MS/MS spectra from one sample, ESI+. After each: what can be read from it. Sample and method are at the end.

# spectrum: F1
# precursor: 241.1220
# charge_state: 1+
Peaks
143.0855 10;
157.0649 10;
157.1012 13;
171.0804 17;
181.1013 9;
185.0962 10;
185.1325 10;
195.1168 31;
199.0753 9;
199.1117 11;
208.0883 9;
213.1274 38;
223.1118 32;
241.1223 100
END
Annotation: Ion formula C16H17O2+; adduct and structure open. Elutes at 8.0 min.
Assigned peaks: 143.0855 C11H11+; 157.0649 C11H9O+; 157.1012 C12H13+; 171.0804 C12H11O+; 181.1013 C14H13+; 185.0962 C13H13O+; 185.1325 C14H17+; 195.1168 C15H15+; 199.0753 C13H11O2+; 199.1117 C14H15O+; 208.0883 C15H12O+•; 213.1274 C15H17O+; 223.1118 C16H15O+; 241.1223 precursor

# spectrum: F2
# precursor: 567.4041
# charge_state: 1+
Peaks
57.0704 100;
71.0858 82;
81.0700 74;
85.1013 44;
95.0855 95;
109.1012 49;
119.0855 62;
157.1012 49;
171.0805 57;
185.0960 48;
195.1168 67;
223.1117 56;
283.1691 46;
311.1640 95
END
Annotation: Ion formula C36H55O5+; adduct and structure open. Elutes at 8.0 min.
Assigned peaks: 57.0704 C4H9+; 71.0858 C5H11+; 81.0700 C6H9+; 85.1013 C6H13+; 95.0855 C7H11+; 109.1012 C8H13+; 119.0855 C9H11+; 157.1012 C12H13+; 171.0805 C12H11O+; 185.0960 C13H13O+; 195.1168 C15H15+; 223.1117 C16H15O+; 283.1691 C19H23O2+; 311.1640 C20H23O3+

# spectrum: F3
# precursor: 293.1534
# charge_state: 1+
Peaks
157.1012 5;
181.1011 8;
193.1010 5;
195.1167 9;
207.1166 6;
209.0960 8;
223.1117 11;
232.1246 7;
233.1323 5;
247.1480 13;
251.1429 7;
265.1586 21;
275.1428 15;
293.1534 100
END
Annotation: Ion formula C20H21O2+; adduct and structure open. Elutes at 8.0 min.
Assigned peaks: 157.1012 C12H13+; 181.1011 C14H13+; 193.1010 C15H13+; 195.1167 C15H15+; 207.1166 C16H15+; 209.0960 C15H13O+; 223.1117 C16H15O+; 232.1246 C18H16+•; 233.1323 C18H17+; 247.1480 C19H19+; 251.1429 C18H19O+; 265.1586 C19H21O+; 275.1428 C20H19O+; 293.1534 precursor

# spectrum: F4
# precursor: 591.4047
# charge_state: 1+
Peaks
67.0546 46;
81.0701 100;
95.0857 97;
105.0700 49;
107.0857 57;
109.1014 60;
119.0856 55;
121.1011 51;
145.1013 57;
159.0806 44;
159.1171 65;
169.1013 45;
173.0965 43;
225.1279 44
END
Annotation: Best ion formula, uncertain: C38H55O5+. Elutes at 8.2 min.
Assigned peaks: 67.0546 C5H7+; 81.0701 C6H9+; 95.0857 C7H11+; 105.0700 C8H9+; 107.0857 C8H11+; 109.1014 C8H13+; 119.0856 C9H11+; 159.0806 C11H11O+; 169.1013 C13H13+; 173.0965 C12H13O+; 225.1279 C16H17O+

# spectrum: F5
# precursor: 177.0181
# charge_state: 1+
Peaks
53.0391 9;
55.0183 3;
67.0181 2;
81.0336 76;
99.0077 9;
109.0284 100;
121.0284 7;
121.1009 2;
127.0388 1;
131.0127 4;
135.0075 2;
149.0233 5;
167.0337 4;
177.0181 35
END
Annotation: Ion formula C9H5O4+; adduct and structure open. Elutes at 8.0 min.
Assigned peaks: 121.0284 C7H5O2+; 149.0233 C8H5O3+; 177.0181 precursor

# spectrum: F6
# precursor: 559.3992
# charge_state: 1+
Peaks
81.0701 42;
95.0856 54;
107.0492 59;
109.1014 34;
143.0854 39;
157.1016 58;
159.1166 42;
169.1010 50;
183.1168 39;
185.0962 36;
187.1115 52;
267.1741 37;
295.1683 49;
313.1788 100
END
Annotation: Best ion formula, uncertain: C34H55O6+. Elutes at 8.3 min.
Assigned peaks: 81.0701 C6H9+; 95.0856 C7H11+; 107.0492 C7H7O+; 109.1014 C8H13+; 143.0854 C11H11+; 157.1016 C12H13+; 169.1010 C13H13+; 183.1168 C14H15+; 185.0962 C13H13O+; 187.1115 C13H15O+; 267.1741 C19H23O+; 295.1683 C20H23O2+; 313.1788 C20H25O3+

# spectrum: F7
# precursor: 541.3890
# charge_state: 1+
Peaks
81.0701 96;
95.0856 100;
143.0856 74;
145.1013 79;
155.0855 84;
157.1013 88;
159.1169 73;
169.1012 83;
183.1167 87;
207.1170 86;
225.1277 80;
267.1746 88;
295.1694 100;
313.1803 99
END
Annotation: Best ion formula, uncertain: C34H53O5+. Class: Prenol lipids. Elutes at 8.3 min.
Assigned peaks: 81.0701 C6H9+; 95.0856 C7H11+; 143.0856 C11H11+; 155.0855 C12H11+; 157.1013 C12H13+; 169.1012 C13H13+; 183.1167 C14H15+; 207.1170 C16H15+; 225.1277 C16H17O+; 267.1746 C19H23O+; 295.1694 C20H23O2+; 313.1803 C20H25O3+

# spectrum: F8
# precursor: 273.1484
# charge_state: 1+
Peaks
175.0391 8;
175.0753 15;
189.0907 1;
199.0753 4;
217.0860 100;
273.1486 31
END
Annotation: Ion formula C17H21O3+; adduct and structure open. Elutes at 8.3 min.
Assigned peaks: 175.0391 C10H7O3+; 175.0753 C11H11O2+; 217.0860 C13H13O3+; 273.1486 precursor

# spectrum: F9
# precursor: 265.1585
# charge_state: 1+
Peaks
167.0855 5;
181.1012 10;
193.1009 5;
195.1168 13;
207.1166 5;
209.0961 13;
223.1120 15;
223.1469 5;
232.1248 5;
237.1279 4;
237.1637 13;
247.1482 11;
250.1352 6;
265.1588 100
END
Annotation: Ion formula C19H21O+; adduct and structure open. Elutes at 8.0 min.
Assigned peaks: 167.0855 C13H11+; 181.1012 C14H13+; 193.1009 C15H13+; 195.1168 C15H15+; 207.1166 C16H15+; 209.0961 C15H13O+; 223.1120 C16H15O+; 232.1248 C18H16+•; 237.1279 C17H17O+; 237.1637 C18H21+; 247.1482 C19H19+; 250.1352 C18H18O+•; 265.1588 precursor

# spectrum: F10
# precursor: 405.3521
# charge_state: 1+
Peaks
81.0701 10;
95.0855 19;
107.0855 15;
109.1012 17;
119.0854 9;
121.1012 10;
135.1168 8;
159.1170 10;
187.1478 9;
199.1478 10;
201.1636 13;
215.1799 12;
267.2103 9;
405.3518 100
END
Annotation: Ion formula C30H45+; adduct and structure open. Elutes at 7.9 min.
Assigned peaks: 81.0701 C6H9+; 95.0855 C7H11+; 107.0855 C8H11+; 109.1012 C8H13+; 119.0854 C9H11+; 187.1478 C14H19+; 199.1478 C15H19+; 201.1636 C15H21+; 215.1799 C16H23+; 267.2103 C20H27+; 405.3518 precursor

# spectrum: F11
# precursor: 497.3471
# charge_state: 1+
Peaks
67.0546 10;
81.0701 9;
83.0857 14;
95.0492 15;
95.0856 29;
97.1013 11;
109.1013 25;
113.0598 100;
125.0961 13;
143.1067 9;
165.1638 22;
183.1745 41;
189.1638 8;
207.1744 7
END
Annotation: Ion formula C28H49O7+; adduct and structure open. Elutes at 8.2 min.
Assigned peaks: 67.0546 C5H7+; 81.0701 C6H9+; 83.0857 C6H11+; 95.0492 C6H7O+; 95.0856 C7H11+; 97.1013 C7H13+; 109.1013 C8H13+; 113.0598 C6H9O2+; 125.0961 C8H13O+; 143.1067 C8H15O2+; 165.1638 C12H21+; 183.1745 C12H23O+; 189.1638 C14H21+; 207.1744 C14H23O+

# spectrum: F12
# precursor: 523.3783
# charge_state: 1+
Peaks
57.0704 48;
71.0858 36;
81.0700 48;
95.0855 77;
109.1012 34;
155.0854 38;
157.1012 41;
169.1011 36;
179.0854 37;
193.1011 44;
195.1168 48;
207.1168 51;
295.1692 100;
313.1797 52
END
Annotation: Best ion formula, uncertain: C34H51O4+. Class: Prenol lipids. Elutes at 8.3 min.
Assigned peaks: 57.0704 C4H9+; 71.0858 C5H11+; 81.0700 C6H9+; 95.0855 C7H11+; 109.1012 C8H13+; 155.0854 C12H11+; 157.1012 C12H13+; 169.1011 C13H13+; 179.0854 C14H11+; 193.1011 C15H13+; 195.1168 C15H15+; 207.1168 C16H15+; 295.1692 C20H23O2+; 313.1797 C20H25O3+

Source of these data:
Source given for the study: environmental samples
Acquired on: Q Exactive
Study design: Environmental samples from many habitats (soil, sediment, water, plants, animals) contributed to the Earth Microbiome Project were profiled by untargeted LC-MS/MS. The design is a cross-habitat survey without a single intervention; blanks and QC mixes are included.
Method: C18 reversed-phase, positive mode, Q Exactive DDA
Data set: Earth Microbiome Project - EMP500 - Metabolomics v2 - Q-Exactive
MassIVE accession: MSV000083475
